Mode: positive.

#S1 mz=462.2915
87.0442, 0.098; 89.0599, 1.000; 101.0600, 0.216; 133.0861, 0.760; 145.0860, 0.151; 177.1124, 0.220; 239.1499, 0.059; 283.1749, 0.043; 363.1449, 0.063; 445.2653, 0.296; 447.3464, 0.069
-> Likely formula C19H40O11 ([M+NH4]+, ion C19H44NO11+). tR 3.7 min.
Peaks: 445.2653 C19H41O11+ (loss of NH3); 283.1749 C12H27O7+ (loss of C7H17NO4); 239.1499 C10H23O6+; 177.1124 C8H17O4+; 145.0860 C7H13O3+; 101.0600 C5H9O2+; 89.0599 C4H9O2+; 87.0442 C4H7O2+

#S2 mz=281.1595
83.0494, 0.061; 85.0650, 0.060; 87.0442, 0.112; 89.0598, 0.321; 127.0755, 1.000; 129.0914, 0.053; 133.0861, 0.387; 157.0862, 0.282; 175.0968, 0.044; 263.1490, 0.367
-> Composition C12H25O7+; not identified further. tR 3.7 min.
Peaks: 263.1490 C12H23O6+ (loss of H2O); 175.0968 C8H15O4+ (loss of C4H10O3); 129.0914 C7H13O2+ (loss of C5H12O5); 127.0755 C7H11O2+ (loss of C5H14O5); 89.0598 C4H9O2+ (loss of C8H16O5); 87.0442 C4H7O2+ (loss of C8H18O5); 85.0650 C5H9O+ (loss of C7H16O6); 83.0494 C5H7O+ (loss of C7H18O6)

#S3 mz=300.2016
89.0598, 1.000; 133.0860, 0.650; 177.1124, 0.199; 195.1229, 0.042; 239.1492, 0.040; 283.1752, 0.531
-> Hexaethylene glycol, OCCOCCOCCOCCOCCOCCO; C12H26O7, [M+NH4]+. No standard was run. Likely class: Organooxygen compounds. tR 2.9 min.
Peaks: 283.1752 C12H27O7+ (loss of NH3); 239.1492 C10H23O6+ (piece *OCCOCCOCCOCCOCCO); 195.1229 C8H19O5+ (piece *OCCOCCOCCOCCO); 89.0598 C4H9O2+ (piece *CCOCCO)
Possible structures for C12H26O7 [M+NH4]+ (probability): 95% Hexaethylene glycol, OCCOCCOCCOCCOCCOCCO; 5% other

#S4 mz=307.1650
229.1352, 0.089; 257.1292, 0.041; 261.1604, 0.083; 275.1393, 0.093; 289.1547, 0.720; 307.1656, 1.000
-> Likely formula C16H22N2O4 ([M+H]+, ion C16H23N2O4+). tR 4.2 min.
Peaks: 307.1656 C16H23N2O4+ precursor; 289.1547 C16H21N2O3+ (loss of H2O); 275.1393 C15H19N2O3+ (loss of CH4O); 261.1604 C15H21N2O2+ (loss of CH2O2); 257.1292 C15H17N2O2+ (loss of CH6O2)

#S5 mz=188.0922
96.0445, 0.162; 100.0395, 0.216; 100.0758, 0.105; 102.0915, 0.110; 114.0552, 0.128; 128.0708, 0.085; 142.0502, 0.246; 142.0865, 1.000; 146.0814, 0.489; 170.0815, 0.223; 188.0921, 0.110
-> Likely formula C8H13NO4 ([M+H]+, ion C8H14NO4+). tR 2.6 min.
Peaks: 188.0921 C8H14NO4+ precursor; 170.0815 C8H12NO3+ (loss of H2O); 146.0814 C6H12NO3+ (loss of C2H2O); 142.0865 C7H12NO2+ (loss of CH2O2); 142.0502 C6H8NO3+ (loss of C2H6O); 128.0708 C6H10NO2+ (loss of C2H4O2); 114.0552 C5H8NO2+ (loss of C3H6O2); 102.0915 C5H12NO+ (loss of C3H2O3); 100.0758 C5H10NO+ (loss of C3H4O3); 100.0395 C4H6NO2+ (loss of C4H8O2); 96.0445 C5H6NO+ (loss of C3H8O3)

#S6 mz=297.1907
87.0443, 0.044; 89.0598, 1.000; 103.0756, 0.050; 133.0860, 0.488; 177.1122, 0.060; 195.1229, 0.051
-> Level 3: related to the [M+H]+ ion of Tetraethyleneglycol monobutyl ether, CCCCOCCOCCOCCOCCO, with +CH2O2 (+46.0055 Da). That gives C13H28O7 ([M+H]+). The link is tentative. tR 3.4 min.
Peaks: 195.1229 C8H19O5+ (loss of C5H10O2); 177.1122 C8H17O4+ (loss of C5H12O3); 103.0756 C5H11O2+ (loss of C8H18O5); 89.0598 C4H9O2+; 87.0443 C4H7O2+

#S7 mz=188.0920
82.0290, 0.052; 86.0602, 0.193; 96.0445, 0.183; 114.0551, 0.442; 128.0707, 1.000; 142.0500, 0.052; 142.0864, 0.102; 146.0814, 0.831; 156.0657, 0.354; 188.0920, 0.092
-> Composition C8H14NO4+; not identified further. tR 2.8 min.
Peaks: 188.0920 C8H14NO4+ precursor; 156.0657 C7H10NO3+ (loss of CH4O); 146.0814 C6H12NO3+ (loss of C2H2O); 142.0864 C7H12NO2+ (loss of CH2O2); 142.0500 C6H8NO3+ (loss of C2H6O); 128.0707 C6H10NO2+ (loss of C2H4O2); 114.0551 C5H8NO2+ (loss of C3H6O2); 96.0445 C5H6NO+ (loss of C3H8O3); 86.0602 C4H8NO+ (loss of C4H6O3); 82.0290 C4H4NO+ (loss of C4H10O3)

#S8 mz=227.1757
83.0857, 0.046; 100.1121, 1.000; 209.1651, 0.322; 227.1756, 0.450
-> Composition C12H23N2O2+; not identified further. tR 2.9 min.
Peaks: 227.1756 C12H23N2O2+ precursor; 209.1651 C12H21N2O+ (loss of H2O); 100.1121 C6H14N+ (loss of C6H9NO2); 83.0857 C6H11+ (loss of C6H12N2O2)

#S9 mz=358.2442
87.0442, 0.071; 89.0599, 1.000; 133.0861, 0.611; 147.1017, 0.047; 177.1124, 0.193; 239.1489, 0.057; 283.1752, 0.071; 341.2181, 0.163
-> Likely formula C15H32O8 ([M+NH4]+, ion C15H36NO8+). Likely class: Organooxygen compounds. tR 3.7 min.
Peaks: 341.2181 C15H33O8+ (loss of NH3); 283.1752 C12H27O7+ (loss of C3H9NO); 239.1489 C10H23O6+ (loss of C5H13NO2); 177.1124 C8H17O4+ (loss of C7H19NO4); 147.1017 C7H15O3+; 89.0599 C4H9O2+; 87.0442 C4H7O2+
Possible structures for C15H32O8 [M+NH4]+ (probability): 30% COCCOCCOCCOCCOCCOCCOCCO; 19% OCCCOCCOCCOCCOCCOCCOCCO; 17% CC(O)COCCOCCOCCOCCOCCOCCO; 3% CC(CO)OCCOCCOCCOCCOCCOCCO (in silico); 31% other

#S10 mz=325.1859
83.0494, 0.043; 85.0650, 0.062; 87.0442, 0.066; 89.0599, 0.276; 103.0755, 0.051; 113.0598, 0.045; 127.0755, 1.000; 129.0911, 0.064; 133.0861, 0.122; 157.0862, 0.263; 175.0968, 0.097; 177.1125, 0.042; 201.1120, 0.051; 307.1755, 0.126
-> Composition C14H29O8+; not identified further. tR 4.0 min.
Peaks: 307.1755 C14H27O7+ (loss of H2O); 177.1125 C8H17O4+ (loss of C6H12O4); 175.0968 C8H15O4+ (loss of C6H14O4); 157.0862 C8H13O3+ (loss of C6H16O5); 129.0911 C7H13O2+ (loss of C7H16O6); 127.0755 C7H11O2+ (loss of C7H18O6); 113.0598 C6H9O2+; 103.0755 C5H11O2+; 89.0599 C4H9O2+; 87.0442 C4H7O2+; 85.0650 C5H9O+; 83.0494 C5H7O+

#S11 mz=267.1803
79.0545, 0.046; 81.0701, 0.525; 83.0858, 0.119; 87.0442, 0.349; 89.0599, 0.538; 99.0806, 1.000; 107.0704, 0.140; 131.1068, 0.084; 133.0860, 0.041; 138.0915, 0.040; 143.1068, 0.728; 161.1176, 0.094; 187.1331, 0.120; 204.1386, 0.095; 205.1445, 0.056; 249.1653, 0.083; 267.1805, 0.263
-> Likely formula C12H26O6 ([M+H]+, ion C12H27O6+). Likely class: Organooxygen compounds. tR 3.7 min.
Peaks: 267.1805 C12H27O6+ precursor; 205.1445 C10H21O4+ (loss of C2H6O2); 187.1331 C10H19O3+ (loss of C2H8O3); 161.1176 C8H17O3+ (loss of C4H10O3); 143.1068 C8H15O2+ (loss of C4H12O4); 131.1068 C7H15O2+ (loss of C5H12O4); 107.0704 C4H11O3+ (loss of C8H16O3); 99.0806 C6H11O+ (loss of C6H16O5); 89.0599 C4H9O2+ (loss of C8H18O4); 87.0442 C4H7O2+ (loss of C8H20O4); 83.0858 C6H11+ (loss of C6H16O6); 81.0701 C6H9+ (loss of C6H18O6); 79.0545 C6H7+ (loss of C6H20O6)

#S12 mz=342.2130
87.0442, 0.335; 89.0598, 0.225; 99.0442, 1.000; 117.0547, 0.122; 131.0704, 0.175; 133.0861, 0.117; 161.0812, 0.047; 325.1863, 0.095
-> Likely formula C14H28O8 ([M+NH4]+, ion C14H32NO8+). tR 4.2 min.
Peaks: 325.1863 C14H29O8+ (loss of NH3); 161.0812 C7H13O4+ (loss of C7H19NO4); 131.0704 C6H11O3+; 117.0547 C5H9O3+; 99.0442 C5H7O2+; 89.0598 C4H9O2+; 87.0442 C4H7O2+
Possible structures for C14H28O8 [M+NH4]+ (probability): 23% COC(=O)CCOCCOCCOCCOCCOCCO; 77% other

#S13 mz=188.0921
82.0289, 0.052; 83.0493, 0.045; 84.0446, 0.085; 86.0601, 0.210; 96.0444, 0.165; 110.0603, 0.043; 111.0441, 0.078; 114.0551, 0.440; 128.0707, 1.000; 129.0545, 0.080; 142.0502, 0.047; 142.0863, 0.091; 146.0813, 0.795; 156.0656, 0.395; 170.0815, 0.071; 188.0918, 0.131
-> Composition C8H14NO4+; not identified further. Likely class: Organooxygen compounds. tR 2.9 min.
Peaks: 188.0918 C8H14NO4+ precursor; 170.0815 C8H12NO3+ (loss of H2O); 156.0656 C7H10NO3+ (loss of CH4O); 146.0813 C6H12NO3+ (loss of C2H2O); 142.0863 C7H12NO2+ (loss of CH2O2); 142.0502 C6H8NO3+ (loss of C2H6O); 129.0545 C6H9O3+ (loss of C2H5NO); 128.0707 C6H10NO2+ (loss of C2H4O2); 114.0551 C5H8NO2+ (loss of C3H6O2); 111.0441 C6H7O2+ (loss of C2H7NO2); 110.0603 C6H8NO+ (loss of C2H6O3); 96.0444 C5H6NO+ (loss of C3H8O3); 86.0601 C4H8NO+ (loss of C4H6O3); 84.0446 C4H6NO+ (loss of C4H8O3); 83.0493 C5H7O+ (loss of C3H7NO3); 82.0289 C4H4NO+ (loss of C4H10O3)

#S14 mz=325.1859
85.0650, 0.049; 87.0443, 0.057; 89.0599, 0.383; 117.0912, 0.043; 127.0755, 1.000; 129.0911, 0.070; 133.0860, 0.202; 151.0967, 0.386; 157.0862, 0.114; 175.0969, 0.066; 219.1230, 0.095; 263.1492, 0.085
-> Likely formula C14H28O8 ([M+H]+, ion C14H29O8+). tR 3.9 min.
Peaks: 263.1492 C12H23O6+ (loss of C2H6O2); 219.1230 C10H19O5+ (loss of C4H10O3); 175.0969 C8H15O4+ (loss of C6H14O4); 157.0862 C8H13O3+ (loss of C6H16O5); 151.0967 C6H15O4+ (loss of C8H14O4); 129.0911 C7H13O2+ (loss of C7H16O6); 127.0755 C7H11O2+ (loss of C7H18O6); 117.0912 C6H13O2+; 89.0599 C4H9O2+; 87.0443 C4H7O2+; 85.0650 C5H9O+

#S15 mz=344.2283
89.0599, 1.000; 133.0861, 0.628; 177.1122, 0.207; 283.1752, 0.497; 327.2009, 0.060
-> heptaethylene glycol, OCCOCCOCCOCCOCCOCCOCCO; C14H30O8, [M+NH4]+. No standard was run. Likely class: Organooxygen compounds. tR 2.9 min.
Peaks: 327.2009 C14H31O8+ (loss of NH3); 283.1752 C12H27O7+ (piece *OCCOCCOCCOCCOCCOCCO); 177.1122 C8H17O4+ (piece *CCOCCOCCOCCO); 89.0599 C4H9O2+ (piece *CCOCCO)
Possible structures for C14H30O8 [M+NH4]+ (probability): 93% heptaethylene glycol, OCCOCCOCCOCCOCCOCCOCCO; 7% other

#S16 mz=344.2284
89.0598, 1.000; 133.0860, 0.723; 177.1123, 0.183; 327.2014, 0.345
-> heptaethylene glycol, OCCOCCOCCOCCOCCOCCOCCO; C14H30O8, [M+NH4]+. No standard was run. Likely class: Organooxygen compounds. tR 3.2 min.
Peaks: 327.2014 C14H31O8+ (loss of NH3); 177.1123 C8H17O4+ (piece *CCOCCOCCOCCO); 89.0598 C4H9O2+ (piece *CCOCCO)
Possible structures for C14H30O8 [M+NH4]+ (probability): 96% heptaethylene glycol, OCCOCCOCCOCCOCCOCCOCCO; 4% other

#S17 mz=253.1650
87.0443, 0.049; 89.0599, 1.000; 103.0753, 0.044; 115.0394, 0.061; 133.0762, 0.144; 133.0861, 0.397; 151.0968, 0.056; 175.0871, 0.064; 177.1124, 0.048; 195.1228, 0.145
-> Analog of Tetraethyleneglycol monobutyl ether (CCCCOCCOCCOCCOCCO); mass difference +1.9793, +O -CH2. Formula C11H24O6, [M+H]+. The formula is firmer than the structure. tR 3.0 min.
Peaks: 195.1228 C8H19O5+ (loss of C3H6O); 177.1124 C8H17O4+ (loss of C3H8O2); 151.0968 C6H15O4+ (loss of C5H10O2); 103.0753 C5H11O2+ (loss of C6H14O4); 89.0599 C4H9O2+ (loss of C7H16O4); 87.0443 C4H7O2+ (loss of C7H18O4)

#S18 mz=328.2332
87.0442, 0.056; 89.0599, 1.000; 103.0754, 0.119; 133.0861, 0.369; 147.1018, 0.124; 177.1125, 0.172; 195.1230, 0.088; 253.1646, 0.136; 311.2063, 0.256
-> Likely formula C14H30O7 ([M+NH4]+, ion C14H34NO7+). Likely class: Organooxygen compounds. tR 3.9 min.
Peaks: 311.2063 C14H31O7+ (loss of NH3); 253.1646 C11H25O6+ (loss of C3H9NO); 195.1230 C8H19O5+ (loss of C6H15NO2); 177.1125 C8H17O4+ (loss of C6H17NO3); 147.1018 C7H15O3+ (loss of C7H19NO4); 103.0754 C5H11O2+; 89.0599 C4H9O2+; 87.0442 C4H7O2+
Possible structures for C14H30O7 [M+NH4]+ (probability): 10% OCCCOCCOCCOCCOCCOCCCO; 5% OCCCOCCCOCCOCCOCCOCCO (in silico); 4% CC(O)COC(C)COCCOCCOCCOCCO (in silico); 81% other

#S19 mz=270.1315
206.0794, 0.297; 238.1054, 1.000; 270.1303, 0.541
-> Composition C11H21NNaO5+; not identified further. tR 2.7 min.
Peaks: 270.1303 C11H21NNaO5+ precursor; 238.1054 C10H17NNaO4+ (loss of CH4O)

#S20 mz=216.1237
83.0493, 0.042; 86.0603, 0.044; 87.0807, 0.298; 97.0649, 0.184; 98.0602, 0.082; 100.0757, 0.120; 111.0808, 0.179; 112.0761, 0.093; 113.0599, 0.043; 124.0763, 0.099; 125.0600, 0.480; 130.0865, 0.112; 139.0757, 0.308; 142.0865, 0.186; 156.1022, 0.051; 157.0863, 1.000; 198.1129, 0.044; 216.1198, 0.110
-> Composition C10H18NO4+; not identified further. tR 2.6 min.
Peaks: 198.1129 C10H16NO3+ (loss of H2O); 157.0863 C8H13O3+ (loss of C2H5NO); 156.1022 C8H14NO2+ (loss of C2H4O2); 142.0865 C7H12NO2+ (loss of C3H6O2); 139.0757 C8H11O2+ (loss of C2H7NO2); 130.0865 C6H12NO2+ (loss of C4H6O2); 125.0600 C7H9O2+ (loss of C3H9NO2); 124.0763 C7H10NO+ (loss of C3H8O3); 113.0599 C6H9O2+ (loss of C4H9NO2); 112.0761 C6H10NO+ (loss of C4H8O3); 111.0808 C7H11O+ (loss of C3H7NO3); 100.0757 C5H10NO+ (loss of C5H8O3); 98.0602 C5H8NO+ (loss of C5H10O3); 97.0649 C6H9O+ (loss of C4H9NO3); 87.0807 C5H11O+ (loss of C5H7NO3); 86.0603 C4H8NO+ (loss of C6H10O3); 83.0493 C5H7O+ (loss of C5H11NO3)

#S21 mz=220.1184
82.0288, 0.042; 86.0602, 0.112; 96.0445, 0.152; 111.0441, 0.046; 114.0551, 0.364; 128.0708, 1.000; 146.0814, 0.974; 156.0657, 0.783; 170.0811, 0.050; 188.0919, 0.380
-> Likely formula C9H17NO5 ([M+H]+, ion C9H18NO5+). Likely class: Carboxylic acids and derivatives. tR 2.9 min.
Peaks: 188.0919 C8H14NO4+ (loss of CH4O); 170.0811 C8H12NO3+ (loss of CH6O2); 156.0657 C7H10NO3+ (loss of C2H8O2); 146.0814 C6H12NO3+ (loss of C3H6O2); 128.0708 C6H10NO2+ (loss of C3H8O3); 114.0551 C5H8NO2+ (loss of C4H10O3); 111.0441 C6H7O2+ (loss of C3H11NO3); 96.0445 C5H6NO+ (loss of C4H12O4); 86.0602 C4H8NO+ (loss of C5H10O4); 82.0288 C4H4NO+ (loss of C5H14O4)

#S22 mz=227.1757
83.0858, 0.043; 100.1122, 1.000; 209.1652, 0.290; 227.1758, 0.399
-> Composition C12H23N2O2+; not identified further. tR 2.8 min.
Peaks: 227.1758 C12H23N2O2+ precursor; 209.1652 C12H21N2O+ (loss of H2O); 100.1122 C6H14N+ (loss of C6H9NO2); 83.0858 C6H11+ (loss of C6H12N2O2)

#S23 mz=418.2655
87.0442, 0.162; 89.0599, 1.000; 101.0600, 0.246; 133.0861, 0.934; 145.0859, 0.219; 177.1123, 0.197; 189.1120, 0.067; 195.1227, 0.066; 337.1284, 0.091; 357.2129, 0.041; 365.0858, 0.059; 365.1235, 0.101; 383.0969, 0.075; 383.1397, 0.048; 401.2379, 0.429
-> Likely formula C17H36O10 ([M+NH4]+, ion C17H40NO10+). tR 3.4 min.
Peaks: 401.2379 C17H37O10+ (loss of NH3); 357.2129 C15H33O9+ (loss of C2H7NO); 195.1227 C8H19O5+; 189.1120 C9H17O4+; 177.1123 C8H17O4+; 145.0859 C7H13O3+; 101.0600 C5H9O2+; 89.0599 C4H9O2+; 87.0442 C4H7O2+

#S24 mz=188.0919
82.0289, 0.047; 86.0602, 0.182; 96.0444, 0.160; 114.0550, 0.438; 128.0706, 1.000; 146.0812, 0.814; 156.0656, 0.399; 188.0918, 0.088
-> Composition C8H14NO4+; not identified further. tR 2.8 min.
Peaks: 188.0918 C8H14NO4+ precursor; 156.0656 C7H10NO3+ (loss of CH4O); 146.0812 C6H12NO3+ (loss of C2H2O); 128.0706 C6H10NO2+ (loss of C2H4O2); 114.0550 C5H8NO2+ (loss of C3H6O2); 96.0444 C5H6NO+ (loss of C3H8O3); 86.0602 C4H8NO+ (loss of C4H6O3); 82.0289 C4H4NO+ (loss of C4H10O3)

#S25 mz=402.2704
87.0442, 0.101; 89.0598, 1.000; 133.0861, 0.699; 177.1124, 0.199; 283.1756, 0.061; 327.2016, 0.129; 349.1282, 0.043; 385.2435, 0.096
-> Likely formula C17H36O9 ([M+NH4]+, ion C17H40NO9+). Likely class: Organooxygen compounds. tR 4.0 min.
Peaks: 385.2435 C17H37O9+ (loss of NH3); 327.2016 C14H31O8+ (loss of C3H9NO); 283.1756 C12H27O7+ (loss of C5H13NO2); 177.1124 C8H17O4+; 89.0598 C4H9O2+; 87.0442 C4H7O2+

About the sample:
Source given for the study: environmental samples
Mass spectrometer: Q Exactive
Run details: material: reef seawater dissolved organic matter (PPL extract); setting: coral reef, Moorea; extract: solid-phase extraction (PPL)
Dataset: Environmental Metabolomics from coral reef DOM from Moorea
